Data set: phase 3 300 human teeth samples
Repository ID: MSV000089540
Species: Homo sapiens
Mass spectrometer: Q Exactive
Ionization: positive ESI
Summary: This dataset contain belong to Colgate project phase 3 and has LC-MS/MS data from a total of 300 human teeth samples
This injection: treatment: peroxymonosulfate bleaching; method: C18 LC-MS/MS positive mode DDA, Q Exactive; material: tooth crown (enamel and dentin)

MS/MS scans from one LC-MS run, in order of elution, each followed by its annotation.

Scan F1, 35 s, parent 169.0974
154.0866,169
153.1020,132
143.1181,88
130.9668,104
126.0554,82 C6H8NO2+
115.0869,999 C5H11N2O+
111.0808,160 C7H11O+
100.1122,398
98.0603,159 C5H8NO+
70.0656,281 C4H8N+
Assignment: Composition C8H13N2O2+; not identified further. Estimated probability 0.97.

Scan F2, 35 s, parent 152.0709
152.0709,815 precursor
134.0968,245
134.0611,105 C8H8NO+
129.0205,132
128.0195,206
124.0761,154 C7H10NO+
111.0556,93
107.0493,999 C7H7O+
59.0498,119 C3H7O+
58.0656,96
Assignment: Composition C8H10NO2+; not identified further. Estimated probability 1.00.

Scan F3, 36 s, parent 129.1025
129.1026,999 precursor
98.0603,567 C5H8NO+
97.0078,377
88.9528,635
84.0811,396 C5H10N+
83.0859,317
72.0811,742 C4H10N+
71.0495,941 C4H7O+
70.0655,514 C4H8N+
55.0549,335 C4H7+
Assignment: Composition C6H13N2O+; not identified further. Estimated probability 1.00.
Chance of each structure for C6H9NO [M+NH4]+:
Cc1nc(C)c(C)o1 (12%)
not listed (88%)

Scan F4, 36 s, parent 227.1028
211.1092,175
169.1336,264
140.0708,318 C7H10NO2+
129.1027,156 C6H13N2O+
115.0870,153 C5H11N2O+
112.0759,636 C6H10NO+
86.0967,166 C5H12N+
84.0811,142 C5H10N+
72.0811,140 C4H10N+
70.0655,999 C4H8N+
Assignment: Ion C10H15N2O4+, likely [M+H]+ of C10H14N2O4; structure open. Likely class: Carboxylic acids and derivatives. Estimated probability 0.95.

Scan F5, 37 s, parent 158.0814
158.0816,294 precursor
140.0710,868 C7H10NO2+
129.1027,344
128.9512,401
125.0029,208
116.0710,247 C5H10NO2+
112.0759,734 C6H10NO+
106.9922,514
70.0655,999 C4H8N+
55.9350,210
Assignment: Ion C7H12NO3+, likely [M+H]+ of C7H11NO3; structure open. Estimated probability 0.99.
Chance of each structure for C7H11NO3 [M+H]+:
N-acetylproline, CC(=O)N1CCCC1C(=O)O (46%)
not listed (54%)
